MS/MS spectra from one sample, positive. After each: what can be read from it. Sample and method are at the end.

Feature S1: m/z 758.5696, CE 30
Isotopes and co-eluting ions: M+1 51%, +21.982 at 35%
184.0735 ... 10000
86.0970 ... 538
Lipid PC 34:2 (C42H80NO8P, [M+H]+); chains and positions are not fixed. Estimated probability 0.99. Eluted at 5.4 min.
Annotated peaks: 184.0735 C5H15NO4P+ | 86.0970 C5H12N+

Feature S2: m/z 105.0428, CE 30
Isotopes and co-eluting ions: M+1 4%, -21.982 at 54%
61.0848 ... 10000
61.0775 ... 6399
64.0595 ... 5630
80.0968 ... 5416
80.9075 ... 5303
No annotation. Eluted at 5.4 min.

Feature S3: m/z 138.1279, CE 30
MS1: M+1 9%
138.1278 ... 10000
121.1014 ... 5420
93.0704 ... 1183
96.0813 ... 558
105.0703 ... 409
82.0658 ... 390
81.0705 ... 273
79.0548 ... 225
Composition C9H16N+; not identified further. Estimated probability 1.00. Eluted at 5.4 min.
Annotated peaks: 138.1278 C9H16N+ (precursor) | 121.1014 C9H13+ (NH3 lost) | 96.0813 C6H10N+ (C3H6 lost) | 93.0704 C7H9+ (C2H7N lost) | 82.0658 C5H8N+ (C4H8 lost) | 81.0705 C6H9+ (C3H7N lost) | 79.0548 C6H7+ (C3H9N lost)

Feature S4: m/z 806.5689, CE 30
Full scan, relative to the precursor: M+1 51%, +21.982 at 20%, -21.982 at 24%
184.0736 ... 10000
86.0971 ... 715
phosphatidylcholine; PC 38:6; C46H80NO8P; [M+H]+. Eluted at 5.4 min.
Annotated peaks: 184.0736 C5H15NO4P+ | 86.0971 C5H12N+

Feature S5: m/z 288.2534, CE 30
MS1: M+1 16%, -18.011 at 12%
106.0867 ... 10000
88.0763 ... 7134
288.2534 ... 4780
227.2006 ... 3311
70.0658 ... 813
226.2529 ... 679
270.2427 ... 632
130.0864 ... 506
Lauryl diethanolamide, C16H33NO3, [M+H]+, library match (level 2). SMILES CCCCCCCCCCCC(=O)N(CCO)CCO Chain, branch and double-bond positions are not determined. (Fatty Acyls). Eluted at 5.4 min.
Annotated peaks: 288.2534 C16H34NO3+ (precursor) | 270.2427 C16H32NO2+ (H2O lost) | 227.2006 C14H27O2+ (C2H7NO lost) | 106.0867 C4H12NO2+ (C12H22O lost) | 88.0763 C4H10NO+ | 70.0658 C4H8N+

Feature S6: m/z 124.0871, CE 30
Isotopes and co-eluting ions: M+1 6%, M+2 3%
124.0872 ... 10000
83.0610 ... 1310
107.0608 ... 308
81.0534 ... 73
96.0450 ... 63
Composition C6H10N3+; not identified further. Estimated probability 0.99. Eluted at 5.4 min.
Annotated peaks: 124.0872 C6H10N3+ (precursor) | 107.0608 C6H7N2+ (NH3 lost) | 83.0610 C4H7N2+ (C2H3N lost)

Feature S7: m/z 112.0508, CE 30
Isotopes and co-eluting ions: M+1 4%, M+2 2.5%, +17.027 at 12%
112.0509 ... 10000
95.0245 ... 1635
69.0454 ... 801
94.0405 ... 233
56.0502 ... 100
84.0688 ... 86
Composition C4H6N3O+; not identified further. Likely class: Diazines. Possibly formed in the source. Estimated probability 1.00. Eluted at 5.4 min.
Annotated peaks: 112.0509 C4H6N3O+ (precursor) | 95.0245 C4H3N2O+ (NH3 lost) | 94.0405 C4H4N3+ (H2O lost) | 69.0454 C3H5N2+ (HNCO lost) | 56.0502 C3H6N+ (CN2O lost)

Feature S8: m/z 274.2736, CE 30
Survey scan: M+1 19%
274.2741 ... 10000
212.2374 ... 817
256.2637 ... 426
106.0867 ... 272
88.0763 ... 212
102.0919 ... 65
Likely formula C16H35NO2 ([M+H]+, ion C16H36NO2+). Estimated probability 0.86. Eluted at 5.4 min.
Annotated peaks: 274.2741 C16H36NO2+ (precursor) | 256.2637 C16H34NO+ (H2O lost) | 212.2374 C14H30N+ (C2H6O2 lost) | 106.0867 C4H12NO2+ (C12H24 lost) | 102.0919 C5H12NO+ (C11H24O lost) | 88.0763 C4H10NO+ (C12H26O lost)
Chance of each structure for C16H35NO2 [M+H]+: Lauryldiethanolamine, CCCCCCCCCCCCN(CCO)CCO 0.38 | other 0.62

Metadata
Source: Mus musculus
Mass spectrometer: Thermo Q Exactive HF-X Orbitrap
Run details: extract: acetonitrile/methanol/water 4/4/2; material: Liver; treatment: fed (control); genotype: wild type; method: HILIC positive mode
Study: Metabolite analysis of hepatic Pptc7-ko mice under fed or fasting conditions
